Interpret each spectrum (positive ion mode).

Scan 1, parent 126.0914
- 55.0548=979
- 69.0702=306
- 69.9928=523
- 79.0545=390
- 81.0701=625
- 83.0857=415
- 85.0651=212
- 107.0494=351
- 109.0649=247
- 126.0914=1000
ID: Main product ions: 83.0857 C6H11+, 81.0701 C6H9+, 55.0548 C4H7+. Ion formula C7H12NO+; adduct and structure open. (p = 1.00). RT = 7 s.
Candidates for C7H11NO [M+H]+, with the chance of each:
  14% cyclohexyl isocyanate, O=C=NC1CCCCC1
  5% 5-ethenyl-5-methylpyrrolidin-2-one, C=CC1(C)CCC(=O)N1
  81% not listed

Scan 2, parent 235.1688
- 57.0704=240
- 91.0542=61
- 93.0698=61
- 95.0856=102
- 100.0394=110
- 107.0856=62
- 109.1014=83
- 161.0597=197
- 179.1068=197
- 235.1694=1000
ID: Fragment formulas: 179.1068 C11H15O2+, 57.0704 C4H9+. Ion formula C15H23O2+; adduct and structure open. (p = 0.98). RT = 8 s

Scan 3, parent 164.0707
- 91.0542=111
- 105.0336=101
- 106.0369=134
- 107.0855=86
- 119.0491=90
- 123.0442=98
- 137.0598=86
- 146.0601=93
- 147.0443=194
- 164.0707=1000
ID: Main product ions: 147.0443 C9H7O2+, 91.0542 C7H7+. Ion formula C9H10NO2+; adduct and structure open. (p = 1.00). RT = 9 s

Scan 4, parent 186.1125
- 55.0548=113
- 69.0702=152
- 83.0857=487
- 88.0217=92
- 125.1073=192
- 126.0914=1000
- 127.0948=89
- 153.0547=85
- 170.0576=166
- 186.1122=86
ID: Assigned ions: 126.0914 C7H12NO+, 83.0857 C6H11+, 69.0702 C5H9+, 55.0548 C4H7+. Ion formula C9H16NO3+; adduct and structure open. (p = 0.99). RT = 11 s

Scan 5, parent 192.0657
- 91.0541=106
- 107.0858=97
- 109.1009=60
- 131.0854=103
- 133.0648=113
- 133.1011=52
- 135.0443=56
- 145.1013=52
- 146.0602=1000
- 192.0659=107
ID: Main product ions: 146.0602 C9H8NO+, 133.0648 C9H9O+, 91.0541 C7H7+. C10H10NO3+; most likely C10H9NO3 as [M+H]+. No structure assigned. (p = 0.93). RT = 11 s.
Candidates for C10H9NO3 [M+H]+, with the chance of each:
  11% 5-hydroxyindole-3-acetic acid, O=C(O)Cc1c[nH]c2ccc(O)cc12
  4% (2-oxo-2,3-dihydro-1H-indol-3-yl)acetic acid, O=C(O)CC1C(O)=Nc2ccccc21
  85% not listed

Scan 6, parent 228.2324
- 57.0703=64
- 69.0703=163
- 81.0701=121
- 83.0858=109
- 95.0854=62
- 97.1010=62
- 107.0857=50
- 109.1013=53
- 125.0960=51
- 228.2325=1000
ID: Peaks explained: 81.0701 C6H9+, 69.0703 C5H9+. Ion formula C14H30NO+; adduct and structure open. (p = 0.95). RT = 12 s

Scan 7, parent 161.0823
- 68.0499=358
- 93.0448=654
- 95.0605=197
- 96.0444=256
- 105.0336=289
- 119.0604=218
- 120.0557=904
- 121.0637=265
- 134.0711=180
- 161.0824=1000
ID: Main product ions: 120.0557 C6H6N3+, 93.0448 C5H5N2+. Ion formula probably C8H9N4+. (p = 0.78). RT = 13 s

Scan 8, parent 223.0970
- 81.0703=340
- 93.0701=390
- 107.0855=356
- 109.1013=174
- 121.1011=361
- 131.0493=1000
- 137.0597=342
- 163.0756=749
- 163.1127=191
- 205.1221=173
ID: Peaks explained: 163.0756 C10H11O2+, 137.0597 C8H9O2+, 131.0493 C9H7O+, 121.1011 C9H13+, 107.0855 C8H11+, 93.0701 C7H9+. Ion formula C12H15O4+; adduct and structure open. May be an in-source fragment. (p = 1.00). RT = 14 s

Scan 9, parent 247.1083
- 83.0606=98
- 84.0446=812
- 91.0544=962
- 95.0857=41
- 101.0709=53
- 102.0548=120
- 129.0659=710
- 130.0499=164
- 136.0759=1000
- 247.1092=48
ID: Main product ions: 136.0759 C8H10NO+, 129.0659 C5H9N2O2+, 101.0709 C4H9N2O+, 91.0544 C7H7+, 84.0446 C4H6NO+, 83.0606 C4H7N2+. Neutral formula C13H14N2O3 ([M+H]+); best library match Antineoplaston A10, SMILES O=C1CCC(NC(=O)Cc2ccccc2)C(=O)N1. (Organic acids and derivatives > Carboxylic acids and derivatives). RT = 17 s

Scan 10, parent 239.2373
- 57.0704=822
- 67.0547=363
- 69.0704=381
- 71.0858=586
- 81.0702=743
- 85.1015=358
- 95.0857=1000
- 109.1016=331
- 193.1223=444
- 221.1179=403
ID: Assigned ions: 95.0857 C7H11+, 81.0702 C6H9+, 57.0704 C4H9+. Ion formula C16H31O+; adduct and structure open. Likely class: Fatty Acyls. (p = 1.00). RT = 18 s

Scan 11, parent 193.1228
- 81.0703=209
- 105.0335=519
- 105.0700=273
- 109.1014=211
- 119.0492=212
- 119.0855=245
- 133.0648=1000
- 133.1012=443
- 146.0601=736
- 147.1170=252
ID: Main product ions: 133.1012 C10H13+, 133.0648 C9H9O+, 105.0335 C7H5O+. Ion formula C12H17O2+; adduct and structure open. (p = 1.00). RT = 21 s.
Candidates, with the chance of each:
  27% Jasmonic acid, CCC=CCC1C(=O)CCC1CC(=O)O as [M+H-H2O]+
  8% CC1(C)C2CC=C(C=CC(=O)O)C1C2 as [M+H]+
  65% not listed

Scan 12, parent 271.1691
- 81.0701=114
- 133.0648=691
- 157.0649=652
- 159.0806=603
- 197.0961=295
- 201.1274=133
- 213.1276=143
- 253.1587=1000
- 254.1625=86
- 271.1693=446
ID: Losses: H2O (water) to 253.1587. [M+H]+ of Estrone (C18H22O2); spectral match. CC12CCC3c4ccc(O)cc4CCC3C1CCC2=O. Compound class: Steroids and steroid derivatives. RT = 24 s

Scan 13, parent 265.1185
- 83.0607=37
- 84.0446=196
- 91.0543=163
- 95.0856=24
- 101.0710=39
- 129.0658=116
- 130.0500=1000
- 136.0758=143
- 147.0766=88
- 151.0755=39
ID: Neutral losses: C5H7NO3 (pyroglutamic acid) to 136.0758. Characteristic ions: 91.0543 benzyl/tropylium. Level 2: Phenylacetylglutamine | C13H16N2O4 | [M+H]+ | C(N)(=O)CCC(NC(=O)Cc1ccccc1)C(=O)O. (Organic acids and derivatives > Carboxylic acids and derivatives). RT = 26 s

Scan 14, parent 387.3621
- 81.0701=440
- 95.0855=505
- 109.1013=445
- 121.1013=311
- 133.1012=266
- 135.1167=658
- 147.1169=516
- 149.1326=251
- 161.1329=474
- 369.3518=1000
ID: Main product ions: 369.3518 C27H45+, 147.1169 C11H15+, 135.1167 C10H15+, 95.0855 C7H11+. C27H47O+; most likely C27H46O as [M+H]+. No structure assigned. Likely class: Steroids and steroid derivatives. (p = 0.96). RT = 26 s.
Candidates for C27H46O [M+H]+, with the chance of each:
  17% Cholestan-3-One, CC(C)CCCC(C)C1CCC2C3CCC4CC(=O)CCC4(C)C3CCC12C
  5% CC(C)CCCC(C)C1CCC2C3CCC4CC(O)CCC45CC35CCC12C
  78% not listed

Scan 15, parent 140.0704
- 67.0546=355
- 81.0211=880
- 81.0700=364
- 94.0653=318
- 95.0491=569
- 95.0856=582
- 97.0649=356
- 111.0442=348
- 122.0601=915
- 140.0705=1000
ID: Fragments: 122.0601 C7H8NO+, 111.0442 C6H7O2+, 97.0649 C6H9O+, 95.0491 C6H7O+, 81.0700 C6H9+, 67.0546 C5H7+. Ion formula C7H10NO2+; adduct and structure open. (p = 0.98). RT = 27 s

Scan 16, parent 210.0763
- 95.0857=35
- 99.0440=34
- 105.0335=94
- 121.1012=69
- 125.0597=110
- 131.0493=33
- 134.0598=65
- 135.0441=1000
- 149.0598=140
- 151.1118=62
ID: Assigned ions: 149.0598 C9H9O2+, 135.0441 C8H7O2+. Ion formula C10H12NO4+; adduct and structure open. (p = 0.97). RT = 28 s

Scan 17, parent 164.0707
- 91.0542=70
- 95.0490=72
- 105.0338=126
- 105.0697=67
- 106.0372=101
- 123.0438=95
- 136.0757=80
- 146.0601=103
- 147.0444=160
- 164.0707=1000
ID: Fragments: 147.0444 C9H7O2+, 146.0601 C9H8NO+, 136.0757 C8H10NO+, 123.0438 C7H7O2+, 105.0338 C7H5O+, 95.0490 C6H7O+. Ion formula C9H10NO2+; adduct and structure open. (p = 1.00). RT = 29 s

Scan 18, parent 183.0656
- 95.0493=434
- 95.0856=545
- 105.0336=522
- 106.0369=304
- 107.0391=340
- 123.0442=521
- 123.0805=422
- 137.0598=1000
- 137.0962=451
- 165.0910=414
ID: Main product ions: 137.0598 C8H9O2+, 95.0856 C7H11+. C9H11O4+; most likely C9H10O4 as [M+H]+. No structure assigned. (p = 0.94). RT = 30 s.
Candidates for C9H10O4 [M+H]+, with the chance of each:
  11% Hydroxyphenyllactic acid, O=C(O)C(O)Cc1ccc(O)cc1
  89% not listed

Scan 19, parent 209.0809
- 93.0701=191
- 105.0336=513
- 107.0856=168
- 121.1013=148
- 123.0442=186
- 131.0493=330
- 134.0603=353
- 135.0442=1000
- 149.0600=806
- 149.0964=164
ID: Peaks explained: 149.0600 C9H9O2+, 135.0442 C8H7O2+, 131.0493 C9H7O+, 123.0442 C7H7O2+, 105.0336 C7H5O+, 93.0701 C7H9+. Ion formula C11H13O4+; adduct and structure open. (p = 0.92). RT = 31 s

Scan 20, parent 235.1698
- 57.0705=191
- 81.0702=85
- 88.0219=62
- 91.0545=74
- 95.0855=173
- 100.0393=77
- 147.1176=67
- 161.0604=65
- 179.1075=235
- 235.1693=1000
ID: Peaks explained: 179.1075 C11H15O2+, 57.0705 C4H9+. Ion formula C15H23O2+; adduct and structure open. (p = 0.99). RT = 32 s.
Candidates, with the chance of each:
  9% 3,5-Ditert-butyl-4-hydroxybenzaldehyde, CC(C)(C)c1cc(C=O)cc(C(C)(C)C)c1O as [M+H]+
  4% Germacra-310(14)-dien-911-diol-4-carbaldehyde, C=C1CCC=C(C=O)CCC(C(C)(C)O)CC1O as [M+H-H2O]+
  87% not listed

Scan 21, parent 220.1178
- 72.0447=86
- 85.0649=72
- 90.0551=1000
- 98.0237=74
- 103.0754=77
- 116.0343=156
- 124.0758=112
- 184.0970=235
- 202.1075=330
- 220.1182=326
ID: The precursor loses H2O (water) to 202.1075, H4O2 (two waters) to 184.0970. Neutral formula C9H17NO5 ([M+H]+); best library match pantothenic acid, SMILES CC(C)(CO)C(O)C(=O)NCCC(=O)O. Stereochemistry is not determined. Class: Organic oxygen compounds / Organooxygen compounds. RT = 32 s

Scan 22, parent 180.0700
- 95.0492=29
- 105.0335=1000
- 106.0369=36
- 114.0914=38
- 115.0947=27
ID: Unknown. RT = 33 s

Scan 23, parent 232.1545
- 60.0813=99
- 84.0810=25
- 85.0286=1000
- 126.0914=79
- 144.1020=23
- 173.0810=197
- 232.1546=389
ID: Fragment formulas: 173.0810 C8H13O4+, 85.0286 C4H5O2+, 60.0813 C3H10N+. acylcarnitine; CAR 4:0; C11H21NO4; [M+H]+. RT = 34 s

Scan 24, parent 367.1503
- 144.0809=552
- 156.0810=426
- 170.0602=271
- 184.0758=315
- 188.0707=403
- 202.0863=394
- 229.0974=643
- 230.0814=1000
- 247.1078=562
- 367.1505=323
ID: Assigned ions: 230.0814 C13H12NO3+, 229.0974 C13H13N2O2+. Formula only (level 4): C17H22N2O7, [M+H]+. RT = 34 s

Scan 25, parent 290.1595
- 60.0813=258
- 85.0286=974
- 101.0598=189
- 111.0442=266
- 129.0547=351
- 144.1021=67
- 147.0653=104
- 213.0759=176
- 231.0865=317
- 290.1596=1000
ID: Main product ions: 231.0865 C10H15O6+, 129.0547 C6H9O3+, 111.0442 C6H7O2+, 101.0598 C5H9O2+, 85.0286 C4H5O2+, 60.0813 C3H10N+. [M+H]+ of CAR 6:1;O2, C13H23NO6; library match, given at the level the spectrum supports. Compound class: acylcarnitine. RT = 35 s

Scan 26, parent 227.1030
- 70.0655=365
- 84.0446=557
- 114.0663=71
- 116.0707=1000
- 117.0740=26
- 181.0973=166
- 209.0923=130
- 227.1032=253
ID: Diagnostic: 70.0655 pyrrolinium (proline/pyrrolidine immonium). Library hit: PyroGlu-Pro; C10H14N2O4; [M+H]+; O=C1CCC(C(=O)N2CCCC2C(=O)O)N1. Belongs to Organic acids and derivatives / Carboxylic acids and derivatives. RT = 35 s

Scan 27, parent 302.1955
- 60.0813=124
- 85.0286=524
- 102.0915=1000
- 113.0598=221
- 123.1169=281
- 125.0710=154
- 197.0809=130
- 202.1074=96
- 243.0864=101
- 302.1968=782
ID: acylcarnitine; CAR 8:1;O; C15H27NO5; [M+H]+. RT = 37 s

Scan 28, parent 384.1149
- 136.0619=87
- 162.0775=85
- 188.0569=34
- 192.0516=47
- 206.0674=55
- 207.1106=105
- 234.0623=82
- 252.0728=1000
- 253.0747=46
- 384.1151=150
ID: Marker ions: 136.0619 protonated adenine. [M+H]+, C14H17N5O8, O=C(O)CC(Nc1ncnc2c1ncn2C1OC(CO)C(O)C1O)C(=O)O, S-N6-succinyladenosine [level 2]. Belongs to Purine nucleosides. RT = 38 s

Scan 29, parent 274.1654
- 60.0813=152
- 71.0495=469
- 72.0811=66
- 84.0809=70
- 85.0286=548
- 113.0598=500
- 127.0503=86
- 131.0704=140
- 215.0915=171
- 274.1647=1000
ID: Assigned ions: 113.0598 C6H9O2+, 85.0286 C4H5O2+, 71.0495 C4H7O+. Lipid: CAR 6:1;O (C13H23NO5, [M+H]+). RT = 39 s

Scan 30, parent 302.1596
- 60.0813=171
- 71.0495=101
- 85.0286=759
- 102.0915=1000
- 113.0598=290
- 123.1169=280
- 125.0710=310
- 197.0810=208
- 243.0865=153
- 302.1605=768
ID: Peaks explained: 123.1169 C9H15+, 113.0598 C6H9O2+, 102.0915 C5H12NO+, 85.0286 C4H5O2+. Fragments are those of a acylcarnitine. Mass fits CAR 7:2;O2, C14H23NO6, as [M+H]+. Only the carbons, unsaturation and extra oxygens of the chain are known. RT = 40 s

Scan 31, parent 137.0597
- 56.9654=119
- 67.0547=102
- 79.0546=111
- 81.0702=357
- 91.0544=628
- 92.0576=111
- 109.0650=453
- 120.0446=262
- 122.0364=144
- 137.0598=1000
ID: Ion formula C8H9O2+; adduct and structure open. May be an in-source fragment. (p = 1.00). RT = 42 s

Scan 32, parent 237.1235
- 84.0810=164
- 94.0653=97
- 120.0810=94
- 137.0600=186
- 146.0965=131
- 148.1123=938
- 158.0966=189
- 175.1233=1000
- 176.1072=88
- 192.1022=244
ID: Main product ions: 192.1022 C11H14NO2+, 175.1233 C11H15N2+, 158.0966 C11H12N+, 148.1123 C10H14N+, 137.0600 C8H9O2+, 84.0810 C5H10N+. Ion formula C12H17N2O3+; adduct and structure open. (p = 1.00). RT = 42 s.
Candidates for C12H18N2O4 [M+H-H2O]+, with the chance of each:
  25% pyrraline, NC(CCCCn1c(C=O)ccc1CO)C(=O)O
  75% not listed

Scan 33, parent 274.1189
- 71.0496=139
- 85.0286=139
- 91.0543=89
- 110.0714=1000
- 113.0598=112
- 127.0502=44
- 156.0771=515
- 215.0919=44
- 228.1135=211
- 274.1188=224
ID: Neutral losses: CH2O2 (formic acid (or H2O + CO)) to 228.1135. Diagnostic: 110.0714 histidine immonium, 91.0543 benzyl/tropylium. C14H15N3O3, [M+H]+: O=C(Cc1ccccc1)NC(Cc1cnc[nH]1)C(=O)O or an isomer (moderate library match). RT = 43 s

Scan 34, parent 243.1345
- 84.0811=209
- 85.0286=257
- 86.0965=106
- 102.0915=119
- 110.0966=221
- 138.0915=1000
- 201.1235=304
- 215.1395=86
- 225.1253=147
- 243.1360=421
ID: Peaks explained: 201.1235 C9H17N2O3+, 138.0915 C8H12NO+, 110.0966 C7H12N+, 102.0915 C5H12NO+, 85.0286 C4H5O2+, 84.0811 C5H10N+. Ion formula C11H19N2O4+; adduct and structure open. Likely class: Carboxylic acids and derivatives. (p = 1.00). RT = 44 s.
Candidates, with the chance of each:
  28% Naepl, CC(=O)NC(CCCCNC=CC=O)C(=O)O as [M+H]+
  22% CC(=O)NC(CCCCNC(C)C(=O)O)C(=O)O as [M+H-H2O]+
  50% not listed

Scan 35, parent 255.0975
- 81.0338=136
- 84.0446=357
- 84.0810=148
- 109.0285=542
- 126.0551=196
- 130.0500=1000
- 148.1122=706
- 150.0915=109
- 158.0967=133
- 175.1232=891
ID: Main product ions: 148.1122 C10H14N+, 130.0500 C5H8NO3+. Ion formula C11H15N2O5+; adduct and structure open. Likely class: Carboxylic acids and derivatives. (p = 1.00). RT = 45 s

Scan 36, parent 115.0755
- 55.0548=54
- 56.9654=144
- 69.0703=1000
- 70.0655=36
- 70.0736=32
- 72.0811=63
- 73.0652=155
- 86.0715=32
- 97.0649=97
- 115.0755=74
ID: Fragments: 97.0649 C6H9O+, 73.0652 C4H9O+, 69.0703 C5H9+, 55.0548 C4H7+. C6H11O2+; most likely C6H10O2 as [M+H]+. No structure assigned. Likely class: Lactones. (p = 0.97). RT = 46 s.
Candidates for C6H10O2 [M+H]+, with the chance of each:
  27% Caprolactone, O=C1CCCCCO1
  5% 5-Hexanolide, CC1CCCC(=O)O1
  4% Gamma-Caprolactone, CCC1CCC(=O)O1
  64% not listed

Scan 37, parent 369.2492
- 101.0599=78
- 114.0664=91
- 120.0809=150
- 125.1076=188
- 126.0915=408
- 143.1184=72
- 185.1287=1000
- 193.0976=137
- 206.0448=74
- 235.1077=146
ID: Main product ions: 185.1287 C9H17N2O2+, 126.0915 C7H12NO+, 125.1076 C7H13N2+, 120.0809 C8H10N+. Ion formula C18H33N4O4+; adduct and structure open. (p = 0.95). RT = 47 s

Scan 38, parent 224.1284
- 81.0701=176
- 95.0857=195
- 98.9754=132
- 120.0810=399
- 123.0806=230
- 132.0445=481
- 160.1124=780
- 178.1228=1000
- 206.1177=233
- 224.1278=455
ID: Fragments: 178.1228 C11H16NO+, 160.1124 C11H14N+, 120.0810 C8H10N+. Ion formula C12H18NO3+; adduct and structure open. Likely class: Carboxylic acids and derivatives. (p = 1.00). RT = 50 s

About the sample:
Organism or sample type: Homo sapiens
Acquired on: Q Exactive
Preparation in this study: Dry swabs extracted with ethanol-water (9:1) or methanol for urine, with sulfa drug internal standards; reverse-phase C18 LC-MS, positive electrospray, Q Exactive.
Sample metadata: material: urine; method: C18 positive ESI, Q Exactive; extract: methanol; clinical group: healthy
Study: Amerindians UrbanizationGradient
Keywords: feces, urine, skin, urban
MassIVE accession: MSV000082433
